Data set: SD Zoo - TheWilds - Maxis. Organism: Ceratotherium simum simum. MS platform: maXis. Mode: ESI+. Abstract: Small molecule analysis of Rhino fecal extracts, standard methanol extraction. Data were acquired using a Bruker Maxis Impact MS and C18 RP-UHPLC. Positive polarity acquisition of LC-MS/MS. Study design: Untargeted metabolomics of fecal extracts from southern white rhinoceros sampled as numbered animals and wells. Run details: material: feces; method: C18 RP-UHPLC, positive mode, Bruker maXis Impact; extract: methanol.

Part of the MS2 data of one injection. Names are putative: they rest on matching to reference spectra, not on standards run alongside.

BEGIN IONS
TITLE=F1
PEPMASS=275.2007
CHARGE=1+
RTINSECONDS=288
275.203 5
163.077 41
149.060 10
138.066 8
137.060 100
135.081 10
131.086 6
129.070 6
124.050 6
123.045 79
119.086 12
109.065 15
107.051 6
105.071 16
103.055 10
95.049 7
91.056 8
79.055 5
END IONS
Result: The ion is C18H27O2+.
Peak assignments: 79.055 = C6H7+ (loss of C12H20O2) | 103.055 = C8H7+ (loss of C10H20O2) | 105.071 = C8H9+ (loss of C10H18O2) | 107.051 = C7H7O+ (loss of C11H20O) | 109.065 = C7H9O+ (loss of C11H18O) | 119.086 = C9H11+ (loss of C9H16O2) | 123.045 = C7H7O2+ (loss of C11H20) | 129.070 = C10H9+ (loss of C8H18O2) | 131.086 = C10H11+ (loss of C8H16O2) | 135.081 = C9H11O+ (loss of C9H16O) | 137.060 = C8H9O2+ (loss of C10H18) | 163.077 = C10H11O2+ (loss of C8H16) | 275.203 = C18H27O2+ (precursor)

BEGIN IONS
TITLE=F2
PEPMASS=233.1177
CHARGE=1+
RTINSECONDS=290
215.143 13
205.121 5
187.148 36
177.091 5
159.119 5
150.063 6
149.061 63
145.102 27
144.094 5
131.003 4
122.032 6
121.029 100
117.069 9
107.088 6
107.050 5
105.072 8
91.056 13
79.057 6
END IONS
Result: The ion is C14H17O3+.
Peak assignments: 107.050 = C7H7O+ (loss of C7H10O2) | 121.029 = C7H5O2+ (loss of C7H12O) | 145.102 = C11H13+ (loss of C3H4O3) | 149.061 = C9H9O2+ (loss of C5H8O) | 177.091 = C11H13O2+ (loss of C3H4O)

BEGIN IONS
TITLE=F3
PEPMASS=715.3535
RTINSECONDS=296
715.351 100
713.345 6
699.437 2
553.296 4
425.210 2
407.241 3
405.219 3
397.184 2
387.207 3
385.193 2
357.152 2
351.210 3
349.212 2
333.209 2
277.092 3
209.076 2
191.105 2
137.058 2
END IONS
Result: Unknown.

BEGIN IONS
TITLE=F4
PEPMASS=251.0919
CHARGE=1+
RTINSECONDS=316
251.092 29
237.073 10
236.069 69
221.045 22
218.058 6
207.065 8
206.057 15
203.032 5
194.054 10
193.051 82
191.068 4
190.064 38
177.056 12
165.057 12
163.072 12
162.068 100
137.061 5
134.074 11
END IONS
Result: Level 3: related to the [M+H]+ ion of 6,7,8-trimethoxychromen-2-one, COc1cc2ccc(=O)oc2c(OC)c1OC, with +CH2 (+14.0157 Da). Likely C13H14O5, observed as [M+H]+. The formula is firmer than the structure.
Peak assignments: 134.074 = C9H10O+• | 137.061 = C8H9O2+ (loss of C5H6O3) | 162.068 = C10H10O2+• | 165.057 = C9H9O3+ (loss of C4H6O2) | 177.056 = C10H9O3+ (loss of C3H6O2) | 190.064 = C11H10O3+• | 193.051 = C10H9O4+ (loss of C3H6O) | 221.045 = C11H9O5+ (loss of C2H6) | 236.069 = C12H12O5+• | 251.092 = C13H15O5+ (precursor)

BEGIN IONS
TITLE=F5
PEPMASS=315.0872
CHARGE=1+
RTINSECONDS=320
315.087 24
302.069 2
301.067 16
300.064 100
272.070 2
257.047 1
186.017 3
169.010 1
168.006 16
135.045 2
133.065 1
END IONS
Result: C17H14O6, seen as [M+H]+. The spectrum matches Pectolinarigenin, COc1ccc(-c2cc(=O)c3c(O)c(OC)c(O)cc3o2)cc1 (MSI level 2). Ambiguous: Velutin (COc1cc(O)c2c(=O)cc(-c3ccc(O)c(OC)c3)oc2c1) fits too.
Peak assignments: 133.065 = C9H9O+ (loss of C8H6O5) | 135.045 = C8H7O2+ (loss of C9H8O4) | 168.006 = C7H4O5+• | 257.047 = C14H9O5+ (loss of C3H6O) | 300.064 = C16H12O6+• | 315.087 = C17H15O6+ (precursor)
